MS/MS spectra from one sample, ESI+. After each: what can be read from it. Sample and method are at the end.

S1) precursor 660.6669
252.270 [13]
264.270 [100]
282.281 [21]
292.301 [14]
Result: Head-group and chain ions give ceramide: Cer 18:1;O2/26:0, C44H87NO3, [M+H-H2O]+. Retention time: 26.2 min.
Peaks: 292.301 C20H38N+; 282.281 C18H36NO+; 264.270 C18H34N+; 252.270 C17H34N+

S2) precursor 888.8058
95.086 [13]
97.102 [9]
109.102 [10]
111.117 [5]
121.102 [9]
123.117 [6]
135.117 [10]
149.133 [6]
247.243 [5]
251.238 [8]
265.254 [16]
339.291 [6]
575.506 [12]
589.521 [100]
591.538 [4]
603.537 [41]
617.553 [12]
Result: Lipid: TG 53:3 (C56H102O6, [M+NH4]+). Retention time: 27.9 min.
Peaks: 617.553 C40H73O4+; 603.537 C39H71O4+; 591.538 C38H71O4+; 589.521 C38H69O4+; 575.506 C37H67O4+; 339.291 C21H39O3+; 265.254 C18H33O+; 251.238 C17H31O+; 247.243 C18H31+; 149.133 C11H17+; 135.117 C10H15+; 123.117 C9H15+; 121.102 C9H13+; 111.117 C8H15+; 109.102 C8H13+; 97.102 C7H13+; 95.086 C7H11+

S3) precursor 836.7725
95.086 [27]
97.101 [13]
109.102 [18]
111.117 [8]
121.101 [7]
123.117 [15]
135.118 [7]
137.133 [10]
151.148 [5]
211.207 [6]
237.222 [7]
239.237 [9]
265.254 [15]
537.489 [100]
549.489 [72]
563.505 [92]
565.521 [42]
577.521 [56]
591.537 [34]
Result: triacylglycerol; TG 49:1; C52H98O6; [M+NH4]+. Retention time: 27.9 min.
Peaks: 591.537 C38H71O4+; 577.521 C37H69O4+; 565.521 C36H69O4+; 563.505 C36H67O4+; 549.489 C35H65O4+; 537.489 C34H65O4+; 265.254 C18H33O+; 239.237 C16H31O+; 237.222 C16H29O+; 211.207 C14H27O+; 151.148 C11H19+; 137.133 C10H17+; 135.118 C10H15+; 123.117 C9H15+; 121.101 C9H13+; 111.117 C8H15+; 109.102 C8H13+; 97.101 C7H13+; 95.086 C7H11+

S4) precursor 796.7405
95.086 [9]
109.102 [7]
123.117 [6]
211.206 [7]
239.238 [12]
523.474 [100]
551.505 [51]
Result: [M+NH4]+ of TG 46:0, C49H94O6 (rule-based lipid annotation). Retention time: 27.8 min.
Peaks: 551.505 C35H67O4+; 523.474 C33H63O4+; 239.238 C16H31O+; 211.206 C14H27O+; 123.117 C9H15+; 109.102 C8H13+; 95.086 C7H11+

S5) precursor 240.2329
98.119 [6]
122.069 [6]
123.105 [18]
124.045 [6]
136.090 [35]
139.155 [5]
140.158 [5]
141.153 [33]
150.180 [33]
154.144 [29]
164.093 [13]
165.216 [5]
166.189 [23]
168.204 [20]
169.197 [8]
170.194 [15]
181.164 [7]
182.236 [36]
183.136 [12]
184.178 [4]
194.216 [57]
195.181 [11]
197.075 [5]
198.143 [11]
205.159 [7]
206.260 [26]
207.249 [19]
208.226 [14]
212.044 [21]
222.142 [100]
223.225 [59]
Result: Not annotated. Retention time: 27.5 min.

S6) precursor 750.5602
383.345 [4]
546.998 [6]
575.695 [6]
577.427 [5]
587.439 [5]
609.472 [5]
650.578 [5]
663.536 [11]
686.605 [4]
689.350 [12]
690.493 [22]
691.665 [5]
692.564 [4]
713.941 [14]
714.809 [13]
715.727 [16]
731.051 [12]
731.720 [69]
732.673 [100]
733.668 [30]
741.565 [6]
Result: No annotation. Retention time: 28.5 min.

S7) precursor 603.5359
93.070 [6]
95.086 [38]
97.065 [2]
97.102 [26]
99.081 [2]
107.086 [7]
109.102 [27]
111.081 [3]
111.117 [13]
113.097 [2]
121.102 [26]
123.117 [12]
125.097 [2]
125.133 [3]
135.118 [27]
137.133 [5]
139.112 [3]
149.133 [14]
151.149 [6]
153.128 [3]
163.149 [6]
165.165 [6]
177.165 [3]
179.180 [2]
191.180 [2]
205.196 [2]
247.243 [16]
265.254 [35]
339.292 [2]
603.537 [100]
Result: Composition C39H71O4+; not identified further. Confidence 1.00. Retention time: 28.2 min.
Peaks: 603.537 C39H71O4+ (precursor); 339.292 C21H39O3+; 265.254 C18H33O+; 247.243 C18H31+; 205.196 C15H25+; 191.180 C14H23+; 179.180 C13H23+; 177.165 C13H21+; 165.165 C12H21+; 163.149 C12H19+; 153.128 C10H17O+; 151.149 C11H19+; 149.133 C11H17+; 139.112 C9H15O+; 137.133 C10H17+; 135.118 C10H15+; 125.133 C9H17+; 125.097 C8H13O+; 123.117 C9H15+; 121.102 C9H13+; 113.097 C7H13O+; 111.117 C8H15+; 111.081 C7H11O+; 109.102 C8H13+; 107.086 C8H11+; 99.081 C6H11O+; 97.102 C7H13+; 97.065 C6H9O+; 95.086 C7H11+; 93.070 C7H9+

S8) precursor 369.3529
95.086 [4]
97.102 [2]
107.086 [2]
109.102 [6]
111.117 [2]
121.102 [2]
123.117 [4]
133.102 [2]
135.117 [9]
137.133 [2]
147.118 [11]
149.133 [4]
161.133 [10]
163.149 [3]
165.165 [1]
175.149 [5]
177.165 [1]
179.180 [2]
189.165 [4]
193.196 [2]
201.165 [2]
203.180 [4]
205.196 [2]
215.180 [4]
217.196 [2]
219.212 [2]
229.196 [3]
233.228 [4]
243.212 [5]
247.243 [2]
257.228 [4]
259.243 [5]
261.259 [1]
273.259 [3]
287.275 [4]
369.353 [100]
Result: Composition C27H45+; not identified further. Likely class: Steroids and steroid derivatives. Confidence 1.00. Retention time: 29.2 min.
Peaks: 369.353 C27H45+ (precursor); 287.275 C21H35+; 273.259 C20H33+; 261.259 C19H33+; 259.243 C19H31+; 257.228 C19H29+; 247.243 C18H31+; 243.212 C18H27+; 233.228 C17H29+; 229.196 C17H25+; 219.212 C16H27+; 217.196 C16H25+; 215.180 C16H23+; 205.196 C15H25+; 203.180 C15H23+; 201.165 C15H21+; 193.196 C14H25+; 189.165 C14H21+; 179.180 C13H23+; 177.165 C13H21+; 175.149 C13H19+; 165.165 C12H21+; 163.149 C12H19+; 161.133 C12H17+; 149.133 C11H17+; 147.118 C11H15+; 137.133 C10H17+; 135.117 C10H15+; 133.102 C10H13+; 123.117 C9H15+; 121.102 C9H13+; 111.117 C8H15+; 109.102 C8H13+; 107.086 C8H11+; 97.102 C7H13+; 95.086 C7H11+

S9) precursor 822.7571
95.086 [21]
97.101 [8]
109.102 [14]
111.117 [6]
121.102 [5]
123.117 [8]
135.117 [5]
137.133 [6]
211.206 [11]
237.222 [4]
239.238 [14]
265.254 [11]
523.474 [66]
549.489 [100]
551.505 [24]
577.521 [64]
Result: triacylglycerol; TG 48:1; C51H96O6; [M+NH4]+. Retention time: 27.7 min.
Peaks: 577.521 C37H69O4+; 551.505 C35H67O4+; 549.489 C35H65O4+; 523.474 C33H63O4+; 265.254 C18H33O+; 239.238 C16H31O+; 237.222 C16H29O+; 211.206 C14H27O+; 137.133 C10H17+; 135.117 C10H15+; 123.117 C9H15+; 121.102 C9H13+; 111.117 C8H15+; 109.102 C8H13+; 97.101 C7H13+; 95.086 C7H11+

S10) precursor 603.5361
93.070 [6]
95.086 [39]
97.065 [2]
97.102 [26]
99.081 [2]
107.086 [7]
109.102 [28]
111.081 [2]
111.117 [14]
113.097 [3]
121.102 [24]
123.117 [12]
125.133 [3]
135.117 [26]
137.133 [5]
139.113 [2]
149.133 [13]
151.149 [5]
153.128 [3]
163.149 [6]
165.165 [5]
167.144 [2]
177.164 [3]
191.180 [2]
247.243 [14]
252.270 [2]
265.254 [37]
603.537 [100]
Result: C39H71O4+; most likely C39H72O5 as [M+H-H2O]+. No structure assigned. Likely class: Glycerolipids. Confidence 0.96. Retention time: 25.8 min.
Peaks: 603.537 C39H71O4+ (precursor); 265.254 C18H33O+; 247.243 C18H31+; 191.180 C14H23+; 177.164 C13H21+; 167.144 C11H19O+; 165.165 C12H21+; 163.149 C12H19+; 153.128 C10H17O+; 151.149 C11H19+; 149.133 C11H17+; 139.113 C9H15O+; 137.133 C10H17+; 135.117 C10H15+; 125.133 C9H17+; 123.117 C9H15+; 121.102 C9H13+; 113.097 C7H13O+; 111.117 C8H15+; 111.081 C7H11O+; 109.102 C8H13+; 107.086 C8H11+; 99.081 C6H11O+; 97.102 C7H13+; 97.065 C6H9O+; 95.086 C7H11+; 93.070 C7H9+

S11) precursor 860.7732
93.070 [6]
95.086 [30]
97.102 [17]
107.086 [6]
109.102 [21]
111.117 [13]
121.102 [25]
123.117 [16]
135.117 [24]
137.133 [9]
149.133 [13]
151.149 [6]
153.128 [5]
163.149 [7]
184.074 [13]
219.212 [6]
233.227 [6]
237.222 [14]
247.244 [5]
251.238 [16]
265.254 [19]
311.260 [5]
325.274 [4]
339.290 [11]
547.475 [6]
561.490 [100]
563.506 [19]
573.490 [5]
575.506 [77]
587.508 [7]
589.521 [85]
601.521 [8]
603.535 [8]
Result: Lipid: TG 51:3 (C54H98O6, [M+NH4]+). Retention time: 27.5 min.
Peaks: 603.535 C39H71O4+; 601.521 C39H69O4+; 589.521 C38H69O4+; 587.508 C38H67O4+; 575.506 C37H67O4+; 573.490 C37H65O4+; 563.506 C36H67O4+; 561.490 C36H65O4+; 547.475 C35H63O4+; 339.290 C21H39O3+; 325.274 C20H37O3+; 311.260 C19H35O3+; 265.254 C18H33O+; 251.238 C17H31O+; 247.244 C18H31+; 237.222 C16H29O+; 233.227 C17H29+; 219.212 C16H27+; 163.149 C12H19+; 153.128 C10H17O+; 151.149 C11H19+; 149.133 C11H17+; 137.133 C10H17+; 135.117 C10H15+; 123.117 C9H15+; 121.102 C9H13+; 111.117 C8H15+; 109.102 C8H13+; 107.086 C8H11+; 97.102 C7H13+; 95.086 C7H11+; 93.070 C7H9+

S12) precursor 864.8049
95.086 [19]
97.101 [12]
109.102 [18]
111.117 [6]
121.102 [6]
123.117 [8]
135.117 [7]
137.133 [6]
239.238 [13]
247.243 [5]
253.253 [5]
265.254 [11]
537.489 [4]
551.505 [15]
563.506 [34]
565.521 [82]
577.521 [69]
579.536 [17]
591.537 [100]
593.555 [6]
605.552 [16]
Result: Level 3: TG 51:1 | C54H102O6 | [M+NH4]+. Retention time: 28.5 min.
Peaks: 605.552 C39H73O4+; 593.555 C38H73O4+; 591.537 C38H71O4+; 579.536 C37H71O4+; 577.521 C37H69O4+; 565.521 C36H69O4+; 563.506 C36H67O4+; 551.505 C35H67O4+; 537.489 C34H65O4+; 265.254 C18H33O+; 253.253 C17H33O+; 247.243 C18H31+; 239.238 C16H31O+; 137.133 C10H17+; 135.117 C10H15+; 123.117 C9H15+; 121.102 C9H13+; 111.117 C8H15+; 109.102 C8H13+; 97.101 C7H13+; 95.086 C7H11+

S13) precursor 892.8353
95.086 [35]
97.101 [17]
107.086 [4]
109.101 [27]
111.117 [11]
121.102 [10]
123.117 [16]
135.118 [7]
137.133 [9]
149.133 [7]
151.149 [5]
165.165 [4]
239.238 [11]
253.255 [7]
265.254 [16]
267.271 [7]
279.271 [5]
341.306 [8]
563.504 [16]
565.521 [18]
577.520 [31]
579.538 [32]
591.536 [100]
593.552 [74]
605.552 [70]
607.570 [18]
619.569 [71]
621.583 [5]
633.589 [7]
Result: [M+NH4]+ of TG 53:1, C56H106O6 (rule-based lipid annotation). Retention time: 28.9 min.
Peaks: 621.583 C40H77O4+; 619.569 C40H75O4+; 607.570 C39H75O4+; 605.552 C39H73O4+; 593.552 C38H73O4+; 591.536 C38H71O4+; 579.538 C37H71O4+; 577.520 C37H69O4+; 565.521 C36H69O4+; 563.504 C36H67O4+; 341.306 C21H41O3+; 265.254 C18H33O+; 253.255 C17H33O+; 239.238 C16H31O+; 165.165 C12H21+; 151.149 C11H19+; 149.133 C11H17+; 137.133 C10H17+; 135.118 C10H15+; 123.117 C9H15+; 121.102 C9H13+; 111.117 C8H15+; 109.101 C8H13+; 107.086 C8H11+; 97.101 C7H13+; 95.086 C7H11+

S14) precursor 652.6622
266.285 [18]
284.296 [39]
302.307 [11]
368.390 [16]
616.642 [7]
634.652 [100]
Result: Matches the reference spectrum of Cer 42:0;O2: C42H85NO3, ion [M+H]+. Retention time: 25.8 min.
Peaks: 634.652 C42H84NO2+; 616.642 C42H82NO+; 368.390 C24H50NO+; 302.307 C18H40NO2+; 284.296 C18H38NO+; 266.285 C18H36N+

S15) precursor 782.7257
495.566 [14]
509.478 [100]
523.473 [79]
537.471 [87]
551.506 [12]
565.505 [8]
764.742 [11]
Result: triacylglycerol; TG 45:0; C48H92O6; [M+NH4]+. Retention time: 27.5 min.
Peaks: 551.506 C35H67O4+; 523.473 C33H63O4+

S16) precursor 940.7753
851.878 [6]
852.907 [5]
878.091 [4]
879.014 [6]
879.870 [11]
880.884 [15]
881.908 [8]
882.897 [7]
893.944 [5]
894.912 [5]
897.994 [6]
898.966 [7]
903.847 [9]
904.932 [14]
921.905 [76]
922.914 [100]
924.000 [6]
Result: No confident match or formula. Retention time: 26.2 min.

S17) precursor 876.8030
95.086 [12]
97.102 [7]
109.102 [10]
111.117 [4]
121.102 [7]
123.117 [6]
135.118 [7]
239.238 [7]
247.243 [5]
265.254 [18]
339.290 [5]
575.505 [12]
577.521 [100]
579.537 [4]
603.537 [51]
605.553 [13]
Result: Lipid: TG 52:2 (C55H102O6, [M+NH4]+). Retention time: 28.3 min.
Peaks: 605.553 C39H73O4+; 603.537 C39H71O4+; 579.537 C37H71O4+; 577.521 C37H69O4+; 575.505 C37H67O4+; 339.290 C21H39O3+; 265.254 C18H33O+; 247.243 C18H31+; 239.238 C16H31O+; 135.118 C10H15+; 123.117 C9H15+; 121.102 C9H13+; 111.117 C8H15+; 109.102 C8H13+; 97.102 C7H13+; 95.086 C7H11+

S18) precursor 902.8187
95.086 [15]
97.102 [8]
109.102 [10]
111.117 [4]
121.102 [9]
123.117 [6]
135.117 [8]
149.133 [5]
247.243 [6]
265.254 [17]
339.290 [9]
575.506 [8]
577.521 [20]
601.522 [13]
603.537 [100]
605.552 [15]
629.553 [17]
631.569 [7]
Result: triacylglycerol; TG 54:3; C57H104O6; [M+NH4]+. Retention time: 28.3 min.
Peaks: 631.569 C41H75O4+; 629.553 C41H73O4+; 605.552 C39H73O4+; 603.537 C39H71O4+; 601.522 C39H69O4+; 577.521 C37H69O4+; 575.506 C37H67O4+; 339.290 C21H39O3+; 265.254 C18H33O+; 247.243 C18H31+; 149.133 C11H17+; 135.117 C10H15+; 123.117 C9H15+; 121.102 C9H13+; 111.117 C8H15+; 109.102 C8H13+; 97.102 C7H13+; 95.086 C7H11+

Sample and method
Species: Homo sapiens
Acquired on: LTQ Orbitrap Velos
Strain: HEK293T-ACE2
Treatment: mock infection
Time: 24 h
Material: cells
Title: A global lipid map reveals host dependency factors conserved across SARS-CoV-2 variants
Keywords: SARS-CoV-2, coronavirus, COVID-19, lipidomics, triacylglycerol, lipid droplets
